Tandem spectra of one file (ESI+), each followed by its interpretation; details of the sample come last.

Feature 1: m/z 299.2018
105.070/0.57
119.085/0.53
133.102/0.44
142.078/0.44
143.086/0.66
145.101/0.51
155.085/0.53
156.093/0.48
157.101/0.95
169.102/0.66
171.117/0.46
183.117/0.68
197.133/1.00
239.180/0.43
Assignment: Composition C20H27O2+; not identified further. (p = 1.00). RT 5.4 min.
Peak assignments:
  105.070 C8H9+
  119.085 C9H11+
  133.102 C10H13+
  142.078 C11H10+•
  143.086 C11H11+
  145.101 C11H13+
  155.085 C12H11+
  156.093 C12H12+•
  157.101 C12H13+
  169.102 C13H13+
  171.117 C13H15+
  183.117 C14H15+
  197.133 C15H17+
  239.180 C18H23+

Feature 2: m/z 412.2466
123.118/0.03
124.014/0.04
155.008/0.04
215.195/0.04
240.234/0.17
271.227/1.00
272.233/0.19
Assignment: lysophosphatidylethanolamine; LPE 13:0; C18H38NO7P; [M+H]+. RT 5.8 min.
Peak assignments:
  271.227 C16H31O3+

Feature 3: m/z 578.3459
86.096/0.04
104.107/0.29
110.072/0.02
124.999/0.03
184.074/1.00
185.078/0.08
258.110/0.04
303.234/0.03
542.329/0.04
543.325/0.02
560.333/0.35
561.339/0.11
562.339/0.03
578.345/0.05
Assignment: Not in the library, but it fragments like LPC 18:2 offset by +58.0055 = +C2H2O2. Formula C28H52NO9P, [M+H]+. RT 5.1 min.
Peak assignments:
  86.096 C5H12N+
  104.107 C5H14NO+
  124.999 C2H6O4P+
  184.074 C5H15NO4P+
  560.333 C28H51NO8P+
  578.345 C28H53NO9P+ precursor

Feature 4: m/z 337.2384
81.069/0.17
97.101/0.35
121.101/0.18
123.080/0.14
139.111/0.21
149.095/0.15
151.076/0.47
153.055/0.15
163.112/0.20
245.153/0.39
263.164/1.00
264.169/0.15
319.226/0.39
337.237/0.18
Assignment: Composition C20H33O4+; not identified further. (p = 1.00). RT 5.3 min.
Peak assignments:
  81.069 C6H9+
  97.101 C7H13+
  121.101 C9H13+
  123.080 C8H11O+
  139.111 C9H15O+
  149.095 C10H13O+
  151.076 C9H11O2+
  153.055 C8H9O3+
  163.112 C11H15O+
  263.164 C16H23O3+
  319.226 C20H31O3+
  337.237 C20H33O4+ precursor

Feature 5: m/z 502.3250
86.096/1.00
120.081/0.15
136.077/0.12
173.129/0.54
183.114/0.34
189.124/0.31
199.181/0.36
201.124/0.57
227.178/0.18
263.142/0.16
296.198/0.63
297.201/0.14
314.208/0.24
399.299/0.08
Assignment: C23H44N5O7+; most likely C23H43N5O7 as [M+H]+. No structure assigned. (p = 0.98). RT 4.3 min.
Peak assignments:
  86.096 C5H12N+
  120.081 C8H10N+
  173.129 C8H17N2O2+
  189.124 C8H17N2O3+
  199.181 C11H23N2O+
  201.124 C9H17N2O3+
  296.198 C15H26N3O3+
  314.208 C15H28N3O4+

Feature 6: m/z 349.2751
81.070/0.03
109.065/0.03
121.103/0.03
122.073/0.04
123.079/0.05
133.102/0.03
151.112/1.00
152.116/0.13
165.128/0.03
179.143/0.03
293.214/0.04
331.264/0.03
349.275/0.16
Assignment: Composition C22H37O3+; not identified further. (p = 1.00). RT 7.5 min.
Peak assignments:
  151.112 C10H15O+
  349.275 C22H37O3+ precursor

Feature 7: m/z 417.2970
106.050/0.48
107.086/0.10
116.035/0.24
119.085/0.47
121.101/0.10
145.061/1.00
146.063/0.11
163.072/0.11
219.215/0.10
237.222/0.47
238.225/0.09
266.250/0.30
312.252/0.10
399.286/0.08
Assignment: C21H41N2O6+; most likely C21H40N2O6 as [M+H]+. No structure assigned. Likely class: Carboxylic acids and derivatives. (p = 0.95). RT 6.6 min.
Peak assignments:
  106.050 C3H8NO3+
  107.086 C8H11+
  116.035 C4H6NO3+
  119.085 C9H11+
  121.101 C9H13+
  145.061 C5H9N2O3+
  163.072 C5H11N2O4+
  237.222 C16H29O+
  312.252 C18H34NO3+
  399.286 C21H39N2O5+
Structure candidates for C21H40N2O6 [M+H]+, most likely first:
  CCCCCCCCCCCCCC(O)CC(=O)NCC(=O)NC(CO)C(=O)O (in silico), p=0.15
  CC(C)CCCCCCCCCCC(O)CC(=O)NCC(=O)NC(CO)C(=O)O (in silico), p=0.06
  something else, p=0.79

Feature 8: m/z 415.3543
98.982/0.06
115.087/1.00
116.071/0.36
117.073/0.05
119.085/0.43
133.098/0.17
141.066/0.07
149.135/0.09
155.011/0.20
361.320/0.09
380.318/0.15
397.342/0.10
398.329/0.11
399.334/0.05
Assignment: C23H47N2O4+; most likely C23H46N2O4 as [M+H]+. No structure assigned. Likely class: Carboxylic acids and derivatives. (p = 0.94). RT 6.2 min.
Peak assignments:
  115.087 C5H11N2O+
  116.071 C5H10NO2+
  119.085 C9H11+
  133.098 C5H13N2O2+
  141.066 C6H9N2O2+
  361.320 C23H41N2O+
  397.342 C23H45N2O3+
Structure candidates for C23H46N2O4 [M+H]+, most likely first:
  3-hydroxyoctadecanoyl ornithine, CCCCCCCCCCCCCCCC(O)CC(=O)NC(CCCN)C(=O)O, p=0.20
  something else, p=0.80

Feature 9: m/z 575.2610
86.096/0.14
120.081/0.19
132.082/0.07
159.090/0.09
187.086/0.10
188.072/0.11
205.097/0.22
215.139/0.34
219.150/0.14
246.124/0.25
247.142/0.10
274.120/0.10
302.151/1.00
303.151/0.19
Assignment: C30H35N6O6+; most likely C30H34N6O6 as [M+H]+. No structure assigned. Likely class: Polypeptides. (p = 0.93). RT 4.5 min.
Peak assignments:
  86.096 C5H12N+
  120.081 C8H10N+
  132.082 C9H10N+
  187.086 C9H9N5+•
  205.097 C11H13N2O2+
  215.139 C10H19N2O3+
  219.150 C13H19N2O+
  246.124 C13H16N3O2+
  302.151 C16H20N3O3+
  303.151 C20H19N2O+
Structure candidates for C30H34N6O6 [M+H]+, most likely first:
  NC(CO)C(=O)NC(Cc1c[nH]c2ccccc12)C(=O)N1CCCC1C(=O)NC(Cc1c[nH]c2ccccc12)C(=O)O (in silico), p=0.18
  NC(Cc1c[nH]c2ccccc12)C(=O)NC(CO)C(=O)N1CCCC1C(=O)NC(Cc1c[nH]c2ccccc12)C(=O)O (in silico), p=0.05
  something else, p=0.77

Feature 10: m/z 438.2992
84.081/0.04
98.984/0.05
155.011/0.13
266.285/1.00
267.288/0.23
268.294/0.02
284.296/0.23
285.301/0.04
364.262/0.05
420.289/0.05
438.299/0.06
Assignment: [M+H]+ of LPE O-16:1, C21H44NO6P; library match, given at the level the spectrum supports. Compound class: ether lysophosphatidylethanolamine. RT 6.8 min.
Peak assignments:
  84.081 C5H10N+
  98.984 H4O4P+
  155.011 C3H8O5P+
  266.285 C18H36N+
  364.262 C18H39NO4P+
  420.289 C21H43NO5P+
  438.299 C21H45NO6P+ precursor

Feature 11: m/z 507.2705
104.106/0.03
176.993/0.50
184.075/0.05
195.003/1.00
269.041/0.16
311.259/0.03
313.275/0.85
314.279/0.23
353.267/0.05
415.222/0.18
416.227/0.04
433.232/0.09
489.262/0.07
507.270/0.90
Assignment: [M+Na]+ of LPG 16:0, C22H45O9P. (p = 0.91). RT 7.5 min.
Peak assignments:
  176.993 C3H7NaO5P+
  195.003 C3H9NaO6P+
  313.275 C19H37O3+
  353.267 C19H38NaO4+
  433.232 C19H39NaO7P+
  507.270 C22H45NaO9P+ precursor

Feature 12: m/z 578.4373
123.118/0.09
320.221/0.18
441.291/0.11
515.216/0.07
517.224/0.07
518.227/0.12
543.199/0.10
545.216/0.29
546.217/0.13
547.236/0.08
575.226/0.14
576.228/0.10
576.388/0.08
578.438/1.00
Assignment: No confident match or formula. RT 9.5 min.

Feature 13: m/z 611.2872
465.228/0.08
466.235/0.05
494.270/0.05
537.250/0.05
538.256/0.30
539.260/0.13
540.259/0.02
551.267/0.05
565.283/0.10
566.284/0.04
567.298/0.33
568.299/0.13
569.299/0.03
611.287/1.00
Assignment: C35H39N4O6+; most likely C35H38N4O6 as [M+H]+. No structure assigned. Likely class: Tetrapyrroles and derivatives. (p = 0.96). RT 7.1 min.
Peak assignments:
  465.228 C29H29N4O2+
  466.235 C26H32N3O5+
  494.270 C33H36NO3+
  537.250 C32H33N4O4+
  538.256 C34H36NO5+
  551.267 C33H35N4O4+
  565.283 C34H37N4O4+
  567.298 C34H39N4O4+
  611.287 C35H39N4O6+ precursor

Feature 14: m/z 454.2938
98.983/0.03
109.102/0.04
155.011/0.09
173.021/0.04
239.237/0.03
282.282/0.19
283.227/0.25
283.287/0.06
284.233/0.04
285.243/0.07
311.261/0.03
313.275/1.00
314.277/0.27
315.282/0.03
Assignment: [M+H]+ of LPE 16:0, C21H44NO7P (rule-based lipid annotation). RT 6.6 min.
Peak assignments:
  109.102 C8H13+
  155.011 C3H8O5P+
  283.227 C17H31O3+
  285.243 C17H33O3+
  313.275 C19H37O3+

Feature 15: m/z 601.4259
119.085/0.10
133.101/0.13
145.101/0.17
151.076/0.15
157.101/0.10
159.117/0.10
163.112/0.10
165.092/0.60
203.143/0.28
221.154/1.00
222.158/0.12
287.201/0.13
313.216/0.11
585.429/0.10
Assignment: Composition C40H57O4+; not identified further. Likely class: Prenol lipids. (p = 1.00). RT 9.1 min.
Peak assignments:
  119.085 C9H11+
  133.101 C10H13+
  145.101 C11H13+
  151.076 C9H11O2+
  157.101 C12H13+
  159.117 C12H15+
  163.112 C11H15O+
  165.092 C10H13O2+
  203.143 C14H19O+
  221.154 C14H21O2+
  287.201 C19H27O2+
  313.216 C21H29O2+

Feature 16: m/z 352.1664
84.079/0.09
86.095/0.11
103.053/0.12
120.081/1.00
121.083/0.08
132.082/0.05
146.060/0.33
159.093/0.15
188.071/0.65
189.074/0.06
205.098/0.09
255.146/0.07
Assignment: [M+H]+, C20H21N3O3, NC(Cc1ccccc1)C(=O)NC(Cc1c[nH]c2ccccc12)C(=O)O, H-phe-trp-oh [level 2]. Belongs to Carboxylic acids and derivatives. RT 4.3 min.
Peak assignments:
  86.095 C5H12N+
  103.053 C8H7+
  120.081 C8H10N+ phenylalanine immonium
  146.060 C9H8NO+
  188.071 C11H10NO2+
  205.098 C11H13N2O2+

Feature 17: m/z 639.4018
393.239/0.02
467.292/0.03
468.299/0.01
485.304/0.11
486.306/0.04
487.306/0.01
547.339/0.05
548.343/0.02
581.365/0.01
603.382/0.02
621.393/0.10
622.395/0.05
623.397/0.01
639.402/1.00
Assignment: C40H56NaO5+; most likely C40H56O5 as [M+Na]+. No structure assigned. Likely class: Prenol lipids. (p = 0.99). RT 7.5 min.
Peak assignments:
  393.239 C24H34NaO3+
  467.292 C31H40NaO2+
  468.299 C31H41NaO2+•
  621.393 C40H54NaO4+
  639.402 C40H56NaO5+ precursor
Structure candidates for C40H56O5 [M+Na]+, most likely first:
  Fucoxanthinol, CC(C=C=C1C(C)(C)CC(O)CC1(C)O)=CC=CC(C)=CC=CC=C(C)C=CC=C(C)C(=O)CC12OC1(C)CC(O)CC2(C)C, p=0.29
  Allenicmytiloxanthin, CC(C=C=C1C(C)(C)CC(O)CC1(C)O)=CC=CC(C)=CC=CC=C(C)C=CC=C(C)C(O)=CC(=O)C1(C)CC(O)CC1(C)C, p=0.03
  something else, p=0.68

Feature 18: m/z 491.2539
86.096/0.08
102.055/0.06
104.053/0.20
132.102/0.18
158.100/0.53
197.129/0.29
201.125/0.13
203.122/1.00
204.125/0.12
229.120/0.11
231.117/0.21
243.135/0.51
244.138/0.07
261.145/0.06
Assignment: C21H39N4O7S+; most likely C21H38N4O7S as [M+H]+. No structure assigned. Likely class: Carboxylic acids and derivatives. (p = 0.98). RT 4.1 min.
Peak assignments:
  86.096 C5H12N+
  102.055 C4H8NO2+
  104.053 C4H10NS+
  132.102 C6H14NO2+
  158.100 C8H16NS+
  197.129 C10H17N2O2+
  203.122 C9H19N2OS+
  243.135 C11H19N2O4+
  261.145 C11H21N2O5+

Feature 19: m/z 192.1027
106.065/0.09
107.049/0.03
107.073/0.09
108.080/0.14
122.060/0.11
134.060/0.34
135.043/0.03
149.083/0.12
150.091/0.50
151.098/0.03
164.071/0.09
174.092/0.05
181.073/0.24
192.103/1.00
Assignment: Composition C11H14NO2+; not identified further. Likely class: Pyridines and derivatives. (p = 1.00). RT 4.1 min.
Peak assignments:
  106.065 C7H8N+
  107.049 C7H7O+
  107.073 C7H9N+•
  108.080 C7H10N+
  122.060 C7H8NO+
  134.060 C8H8NO+
  149.083 C9H11NO+•
  150.091 C9H12NO+
  164.071 C9H10NO2+
  174.092 C11H12NO+
  192.103 C11H14NO2+ precursor

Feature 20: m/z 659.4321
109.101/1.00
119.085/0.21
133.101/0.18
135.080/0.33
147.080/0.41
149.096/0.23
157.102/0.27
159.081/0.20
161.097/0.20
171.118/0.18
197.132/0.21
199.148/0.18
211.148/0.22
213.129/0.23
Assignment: Neutral formula C42H58O6 ([M+H]+); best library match Fucoxanthin, SMILES CC(=O)OC1CC(C)(C)C(=C=CC(C)=CC=CC(C)=CC=CC=C(C)C=CC=C(C)C(=O)CC23OC2(C)CC(O)CC3(C)C)C(C)(O)C1. (Prenol lipids). RT 8.4 min.
Peak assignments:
  109.101 C8H13+
  119.085 C9H11+
  133.101 C10H13+
  135.080 C9H11O+
  147.080 C10H11O+
  149.096 C10H13O+
  157.102 C12H13+
  159.081 C11H11O+
  161.097 C11H13O+
  171.118 C13H15+
  197.132 C15H17+
  199.148 C15H19+
  211.148 C16H19+
  213.129 C15H17O+

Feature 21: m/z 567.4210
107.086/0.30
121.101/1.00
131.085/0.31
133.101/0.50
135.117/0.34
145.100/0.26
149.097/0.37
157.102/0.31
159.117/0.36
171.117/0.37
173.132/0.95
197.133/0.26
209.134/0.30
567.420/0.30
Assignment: C40H55O2+; most likely C40H54O2 as [M+H]+. No structure assigned. Likely class: Prenol lipids. (p = 0.90). RT 7.4 min.
Peak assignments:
  107.086 C8H11+
  121.101 C9H13+
  131.085 C10H11+
  133.101 C10H13+
  135.117 C10H15+
  149.097 C10H13O+
  157.102 C12H13+
  159.117 C12H15+
  171.117 C13H15+
  173.132 C13H17+
  197.133 C15H17+
  567.420 C40H55O2+ precursor
Structure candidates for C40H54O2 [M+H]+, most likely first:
  CC(C#CC1=C(C)CC(O)CC1(C)C)=CC=CC(C)=CC=CC=C(C)CCC=C(C)C#CC1=C(C)CC(O)CC1(C)C, p=0.15
  something else, p=0.85

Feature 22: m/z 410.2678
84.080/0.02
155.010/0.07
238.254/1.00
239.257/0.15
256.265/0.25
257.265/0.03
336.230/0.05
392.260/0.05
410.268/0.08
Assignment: [M+H]+ of LPE O-14:1, C19H40NO6P. (p = 0.93). RT 6.2 min.
Peak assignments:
  155.010 C3H8O5P+
  238.254 C16H32N+
  256.265 C16H34NO+
  336.230 C16H35NO4P+
  410.268 C19H41NO6P+ precursor

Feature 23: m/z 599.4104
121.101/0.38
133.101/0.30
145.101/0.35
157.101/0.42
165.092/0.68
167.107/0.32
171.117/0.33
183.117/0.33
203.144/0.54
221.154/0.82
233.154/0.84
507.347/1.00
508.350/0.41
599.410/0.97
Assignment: Composition C40H55O4+; not identified further. Likely class: Prenol lipids. (p = 0.99). RT 6.2 min.
Peak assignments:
  121.101 C9H13+
  133.101 C10H13+
  145.101 C11H13+
  157.101 C12H13+
  165.092 C10H13O2+
  167.107 C10H15O2+
  171.117 C13H15+
  183.117 C14H15+
  203.144 C14H19O+
  221.154 C14H21O2+
  233.154 C15H21O2+
  507.347 C33H47O4+
  599.410 C40H55O4+ precursor

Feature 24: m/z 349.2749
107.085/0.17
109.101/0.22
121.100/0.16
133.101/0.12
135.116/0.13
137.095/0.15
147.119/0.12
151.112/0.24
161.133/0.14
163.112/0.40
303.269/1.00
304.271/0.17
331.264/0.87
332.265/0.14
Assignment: Composition C22H37O3+; not identified further. (p = 1.00). RT 6.7 min.
Peak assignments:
  107.085 C8H11+
  109.101 C8H13+
  121.100 C9H13+
  133.101 C10H13+
  135.116 C10H15+
  137.095 C9H13O+
  151.112 C10H15O+
  161.133 C12H17+
  163.112 C11H15O+
  303.269 C21H35O+
  331.264 C22H35O2+
Structure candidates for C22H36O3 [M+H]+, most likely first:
  CC=Cc1oc(CCCCCCCCCCCCC(=O)O)c(C)c1C (in silico), p=0.06
  CCCC=Cc1oc(CCCCCCCCCCC(=O)O)c(C)c1C, p=0.06
  something else, p=0.88

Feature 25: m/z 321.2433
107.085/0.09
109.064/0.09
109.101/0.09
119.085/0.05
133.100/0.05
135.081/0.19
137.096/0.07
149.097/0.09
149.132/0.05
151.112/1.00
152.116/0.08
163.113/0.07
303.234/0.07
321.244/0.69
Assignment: Composition C20H33O3+; not identified further. (p = 0.99). RT 7.0 min.
Peak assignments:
  107.085 C8H11+
  109.101 C8H13+
  119.085 C9H11+
  133.100 C10H13+
  135.081 C9H11O+
  137.096 C9H13O+
  149.097 C10H13O+
  149.132 C11H17+
  151.112 C10H15O+
  321.244 C20H33O3+ precursor

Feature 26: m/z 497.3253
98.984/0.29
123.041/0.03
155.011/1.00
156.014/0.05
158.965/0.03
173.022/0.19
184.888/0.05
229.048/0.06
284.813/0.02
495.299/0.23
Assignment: [M+H]+ of LPG O-18:1, C24H49O8P. (p = 0.90). RT 9.3 min.
Peak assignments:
  98.984 H4O4P+
  155.011 C3H8O5P+
  173.022 C3H10O6P+
  229.048 C6H14O7P+

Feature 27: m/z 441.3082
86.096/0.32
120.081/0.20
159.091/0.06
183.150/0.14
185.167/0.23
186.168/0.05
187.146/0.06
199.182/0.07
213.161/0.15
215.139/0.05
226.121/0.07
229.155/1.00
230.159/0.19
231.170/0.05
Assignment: C22H41N4O5+; most likely C22H40N4O5 as [M+H]+. No structure assigned. (p = 0.97). RT 4.3 min.
Peak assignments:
  86.096 C5H12N+
  120.081 C8H10N+
  159.091 C10H11N2+
  183.150 C10H19N2O+
  199.182 C11H23N2O+
  215.139 C10H19N2O3+
  229.155 C11H21N2O3+
  231.170 C11H23N2O3+

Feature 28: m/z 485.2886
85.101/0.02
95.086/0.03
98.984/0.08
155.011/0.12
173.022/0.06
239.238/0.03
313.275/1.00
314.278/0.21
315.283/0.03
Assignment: LPG 16:0, C22H45O9P, [M+H]+ (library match). (lysophosphatidylglycerol). RT 7.6 min.
Peak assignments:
  155.011 C3H8O5P+
  173.022 C3H10O6P+
  239.238 C16H31O+
  313.275 C19H37O3+

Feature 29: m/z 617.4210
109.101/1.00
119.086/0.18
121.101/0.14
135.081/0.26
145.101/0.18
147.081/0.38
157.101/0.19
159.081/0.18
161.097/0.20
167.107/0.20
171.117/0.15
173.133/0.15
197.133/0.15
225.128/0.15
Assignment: C40H57O5+; most likely C40H56O5 as [M+H]+. No structure assigned. Likely class: Prenol lipids. (p = 0.95). RT 7.5 min.
Peak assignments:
  109.101 C8H13+
  119.086 C9H11+
  121.101 C9H13+
  135.081 C9H11O+
  145.101 C11H13+
  147.081 C10H11O+
  157.101 C12H13+
  159.081 C11H11O+
  161.097 C11H13O+
  167.107 C10H15O2+
  171.117 C13H15+
  173.133 C13H17+
  197.133 C15H17+
  225.128 C16H17O+
Structure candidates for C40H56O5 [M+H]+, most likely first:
  Fucoxanthinol, CC(C=C=C1C(C)(C)CC(O)CC1(C)O)=CC=CC(C)=CC=CC=C(C)C=CC=C(C)C(=O)CC12OC1(C)CC(O)CC2(C)C, p=0.44
  Allenicmytiloxanthin, CC(C=C=C1C(C)(C)CC(O)CC1(C)O)=CC=CC(C)=CC=CC=C(C)C=CC=C(C)C(O)=CC(=O)C1(C)CC(O)CC1(C)C, p=0.05
  CC(C=CC=C(C)C=CC12OC1(C)CC(O)CC2(C)C)=CC=CC=C(C)C=CC=C(C=C=C1C(C)(C)CC(O)CC1(C)O)CO, p=0.05
  something else, p=0.46

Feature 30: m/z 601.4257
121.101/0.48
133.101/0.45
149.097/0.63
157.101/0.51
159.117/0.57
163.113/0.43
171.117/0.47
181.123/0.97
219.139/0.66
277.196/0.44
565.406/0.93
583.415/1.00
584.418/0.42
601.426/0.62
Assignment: Composition C40H57O4+; not identified further. Likely class: Prenol lipids. (p = 1.00). RT 7.9 min.
Peak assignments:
  121.101 C9H13+
  133.101 C10H13+
  149.097 C10H13O+
  157.101 C12H13+
  159.117 C12H15+
  163.113 C11H15O+
  171.117 C13H15+
  181.123 C11H17O2+
  277.196 C21H25+
  565.406 C40H53O2+
  583.415 C40H55O3+
  601.426 C40H57O4+ precursor

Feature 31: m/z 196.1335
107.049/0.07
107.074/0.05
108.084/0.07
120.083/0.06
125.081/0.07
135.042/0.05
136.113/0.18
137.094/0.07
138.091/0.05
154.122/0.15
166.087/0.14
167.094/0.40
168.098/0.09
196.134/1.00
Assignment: Composition C11H18NO2+; not identified further. (p = 0.99). RT 4.4 min.
Peak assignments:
  107.049 C7H7O+
  107.074 C7H9N+•
  136.113 C9H14N+
  138.091 C8H12NO+
  154.122 C9H16NO+
  166.087 C9H12NO2+
  167.094 C9H13NO2+•
  196.134 C11H18NO2+ precursor

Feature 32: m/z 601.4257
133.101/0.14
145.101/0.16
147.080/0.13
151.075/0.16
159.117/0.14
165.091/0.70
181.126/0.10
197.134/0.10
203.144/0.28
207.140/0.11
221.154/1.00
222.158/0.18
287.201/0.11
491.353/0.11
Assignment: Composition C40H57O4+; not identified further. Likely class: Prenol lipids. (p = 1.00). RT 8.9 min.
Peak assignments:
  133.101 C10H13+
  145.101 C11H13+
  147.080 C10H11O+
  151.075 C9H11O2+
  159.117 C12H15+
  165.091 C10H13O2+
  203.144 C14H19O+
  221.154 C14H21O2+
  287.201 C19H27O2+
  491.353 C33H47O3+

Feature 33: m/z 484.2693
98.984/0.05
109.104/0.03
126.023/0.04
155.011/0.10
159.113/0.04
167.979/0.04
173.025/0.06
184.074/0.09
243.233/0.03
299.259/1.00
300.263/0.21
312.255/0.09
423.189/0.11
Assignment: Composition C21H43NO9P+; not identified further. Likely class: Glycerophospholipids. (p = 1.00). RT 6.4 min.
Peak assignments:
  98.984 H4O4P+
  155.011 C3H8O5P+
  184.074 C5H15NO4P+
  299.259 C18H35O3+

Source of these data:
Species: Kyphosus hawaiiensis
Mass spectrometer: maXis
Preparation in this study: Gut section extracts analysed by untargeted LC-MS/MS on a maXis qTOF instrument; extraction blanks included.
Setting: farmed
Treatment: Sargassum diet
Material: hindgut
Title: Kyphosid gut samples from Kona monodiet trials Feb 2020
